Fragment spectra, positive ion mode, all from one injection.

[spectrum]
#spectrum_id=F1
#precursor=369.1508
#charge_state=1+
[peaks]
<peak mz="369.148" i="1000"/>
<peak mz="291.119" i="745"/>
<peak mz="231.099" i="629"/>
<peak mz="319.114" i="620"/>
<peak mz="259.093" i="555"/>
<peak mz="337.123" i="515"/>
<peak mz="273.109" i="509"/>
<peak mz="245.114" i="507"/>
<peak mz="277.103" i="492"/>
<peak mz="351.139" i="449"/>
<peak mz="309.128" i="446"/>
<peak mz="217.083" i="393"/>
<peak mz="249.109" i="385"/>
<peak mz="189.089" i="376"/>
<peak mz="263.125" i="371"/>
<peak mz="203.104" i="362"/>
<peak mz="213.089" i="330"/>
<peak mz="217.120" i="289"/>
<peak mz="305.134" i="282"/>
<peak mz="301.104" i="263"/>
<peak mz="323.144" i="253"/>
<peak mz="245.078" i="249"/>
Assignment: Likely formula C18H24O8 ([M+H]+, ion C18H25O8+). Confidence 0.93. Retention time: 307 s.
Annotated peaks: 189.089 C12H13O2+ | 203.104 C13H15O2+ | 217.083 C13H13O3+ | 217.120 C14H17O2+ | 231.099 C14H15O3+ | 245.114 C15H17O3+ | 249.109 C14H17O4+ | 259.093 C15H15O4+ | 263.125 C15H19O4+ | 273.109 C16H17O4+ (C2H8O4 lost) | 277.103 C15H17O5+ (C3H8O3 lost) | 291.119 C16H19O5+ (C2H6O3 lost) | 301.104 C17H17O5+ (CH8O3 lost) | 305.134 C17H21O5+ (CH2O2 + H2O lost) | 319.114 C17H19O6+ (CH6O2 lost) | 323.144 C17H23O6+ (CH2O2 lost) | 351.139 C18H23O7+ (H2O lost) | 369.148 C18H25O8+ (precursor)

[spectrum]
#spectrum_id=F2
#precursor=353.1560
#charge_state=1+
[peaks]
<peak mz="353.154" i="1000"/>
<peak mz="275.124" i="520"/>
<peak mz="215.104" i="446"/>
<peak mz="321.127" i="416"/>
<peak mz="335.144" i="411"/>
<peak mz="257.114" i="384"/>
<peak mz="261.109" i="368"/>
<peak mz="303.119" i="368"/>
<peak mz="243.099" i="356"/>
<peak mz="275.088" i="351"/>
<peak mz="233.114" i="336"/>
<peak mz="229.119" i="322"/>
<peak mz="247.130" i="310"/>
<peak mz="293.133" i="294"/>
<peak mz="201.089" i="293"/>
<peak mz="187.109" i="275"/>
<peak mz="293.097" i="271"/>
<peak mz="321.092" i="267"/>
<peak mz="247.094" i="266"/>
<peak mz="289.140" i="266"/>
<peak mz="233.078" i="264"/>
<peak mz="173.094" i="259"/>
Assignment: Likely formula C18H24O7 ([M+H]+, ion C18H25O7+). Confidence 0.94. Retention time: 307 s.
Annotated peaks: 173.094 C12H13O+ | 187.109 C13H15O+ | 201.089 C13H13O2+ | 215.104 C14H15O2+ | 229.119 C15H17O2+ | 233.078 C13H13O4+ | 233.114 C14H17O3+ | 243.099 C15H15O3+ | 247.094 C14H15O4+ | 247.130 C15H19O3+ | 257.114 C16H17O3+ (C2H8O4 lost) | 261.109 C15H17O4+ (C3H8O3 lost) | 275.088 C15H15O5+ (C3H10O2 lost) | 275.124 C16H19O4+ (C2H6O3 lost) | 289.140 C17H21O4+ (CH2O2 + H2O lost) | 303.119 C17H19O5+ (CH6O2 lost) | 335.144 C18H23O6+ (H2O lost) | 353.154 C18H25O7+ (precursor)

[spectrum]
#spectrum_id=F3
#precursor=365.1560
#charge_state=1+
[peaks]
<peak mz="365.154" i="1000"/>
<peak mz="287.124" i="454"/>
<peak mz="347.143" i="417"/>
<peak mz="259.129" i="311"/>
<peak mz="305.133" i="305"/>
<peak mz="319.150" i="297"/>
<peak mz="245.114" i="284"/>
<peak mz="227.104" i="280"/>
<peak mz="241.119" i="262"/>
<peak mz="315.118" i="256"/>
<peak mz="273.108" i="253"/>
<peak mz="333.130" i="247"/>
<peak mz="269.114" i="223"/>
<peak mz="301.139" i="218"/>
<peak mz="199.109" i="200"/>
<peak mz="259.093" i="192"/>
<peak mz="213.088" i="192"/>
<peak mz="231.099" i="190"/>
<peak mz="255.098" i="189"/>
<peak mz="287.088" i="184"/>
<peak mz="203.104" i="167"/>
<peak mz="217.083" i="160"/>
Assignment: Likely formula C19H24O7 ([M+H]+, ion C19H25O7+). Confidence 0.95. Retention time: 310 s.
Annotated peaks: 199.109 C14H15O+ | 203.104 C13H15O2+ | 213.088 C14H13O2+ | 217.083 C13H13O3+ | 227.104 C15H15O2+ | 231.099 C14H15O3+ | 241.119 C16H17O2+ | 245.114 C15H17O3+ | 255.098 C16H15O3+ | 259.093 C15H15O4+ | 259.129 C16H19O3+ | 269.114 C17H17O3+ (C2H8O4 lost) | 273.108 C16H17O4+ (C3H8O3 lost) | 287.088 C16H15O5+ (C3H10O2 lost) | 287.124 C17H19O4+ (C2H6O3 lost) | 301.139 C18H21O4+ (CH2O2 + H2O lost) | 315.118 C18H19O5+ (CH6O2 lost) | 319.150 C18H23O5+ (CH2O2 lost) | 333.130 C18H21O6+ (CH4O lost) | 365.154 C19H25O7+ (precursor)

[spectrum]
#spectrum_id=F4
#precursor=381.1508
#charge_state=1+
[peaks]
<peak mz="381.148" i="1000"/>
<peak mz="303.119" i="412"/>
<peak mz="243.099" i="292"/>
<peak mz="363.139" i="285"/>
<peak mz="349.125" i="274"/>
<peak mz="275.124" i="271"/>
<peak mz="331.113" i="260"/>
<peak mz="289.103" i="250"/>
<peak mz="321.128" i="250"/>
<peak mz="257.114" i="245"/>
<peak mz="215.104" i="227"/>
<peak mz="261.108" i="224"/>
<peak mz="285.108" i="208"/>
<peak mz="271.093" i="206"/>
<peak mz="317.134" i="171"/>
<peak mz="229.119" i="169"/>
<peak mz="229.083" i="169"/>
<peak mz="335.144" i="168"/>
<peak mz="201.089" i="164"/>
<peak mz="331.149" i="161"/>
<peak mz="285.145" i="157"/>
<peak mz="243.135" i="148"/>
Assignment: The ion is C19H25O8+. Confidence 0.93. Retention time: 311 s.
Annotated peaks: 201.089 C13H13O2+ | 215.104 C14H15O2+ | 229.083 C14H13O3+ | 229.119 C15H17O2+ | 243.099 C15H15O3+ | 243.135 C16H19O2+ | 257.114 C16H17O3+ | 261.108 C15H17O4+ | 271.093 C16H15O4+ | 275.124 C16H19O4+ | 285.108 C17H17O4+ (C2H8O4 lost) | 285.145 C18H21O3+ (CH4O5 lost) | 289.103 C16H17O5+ (C3H8O3 lost) | 303.119 C17H19O5+ (C2H6O3 lost) | 317.134 C18H21O5+ (CH2O2 + H2O lost) | 321.128 C17H21O6+ (C2H4O2 lost) | 331.113 C18H19O6+ (CH6O2 lost) | 335.144 C18H23O6+ (CH2O2 lost) | 349.125 C18H21O7+ (CH4O lost) | 363.139 C19H23O7+ (H2O lost) | 381.148 C19H25O8+ (precursor)

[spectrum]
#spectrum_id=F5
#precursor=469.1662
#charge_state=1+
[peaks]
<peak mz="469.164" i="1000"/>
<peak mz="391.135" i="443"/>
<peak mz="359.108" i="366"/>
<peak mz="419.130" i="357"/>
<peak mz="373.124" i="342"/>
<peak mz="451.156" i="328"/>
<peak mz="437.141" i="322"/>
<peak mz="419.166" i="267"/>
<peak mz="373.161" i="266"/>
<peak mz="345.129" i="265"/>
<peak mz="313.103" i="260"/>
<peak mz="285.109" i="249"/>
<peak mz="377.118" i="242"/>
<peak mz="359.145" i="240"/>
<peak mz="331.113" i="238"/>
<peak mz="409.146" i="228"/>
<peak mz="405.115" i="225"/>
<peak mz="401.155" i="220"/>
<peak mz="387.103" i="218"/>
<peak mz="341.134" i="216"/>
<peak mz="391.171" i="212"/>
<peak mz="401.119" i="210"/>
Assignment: Tentative composition C22H29O11+. Confidence 0.75. Retention time: 311 s.
Annotated peaks: 285.109 C17H17O4+ | 331.113 C18H19O6+ | 341.134 C20H21O5+ | 345.129 C19H21O6+ | 359.108 C19H19O7+ | 359.145 C20H23O6+ | 373.124 C20H21O7+ (C2H8O4 lost) | 373.161 C21H25O6+ (CH4O5 lost) | 377.118 C19H21O8+ (C3H8O3 lost) | 387.103 C20H19O8+ (C2H10O3 lost) | 391.135 C20H23O8+ (C2H6O3 lost) | 391.171 C21H27O7+ (CH2O4 lost) | 401.119 C21H21O8+ (CH8O3 lost) | 405.115 C20H21O9+ (C2H8O2 lost) | 409.146 C20H25O9+ (C2H4O2 lost) | 419.130 C21H23O9+ (CH6O2 lost) | 451.156 C22H27O10+ (H2O lost) | 469.164 C22H29O11+ (precursor)

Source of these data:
Acquired on: Orbitrap Fusion
Preparation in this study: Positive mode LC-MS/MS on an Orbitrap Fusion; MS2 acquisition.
Method: positive mode, MS2, Orbitrap Fusion
Data set: DOM Interlab-LCMS 2021 - lab20
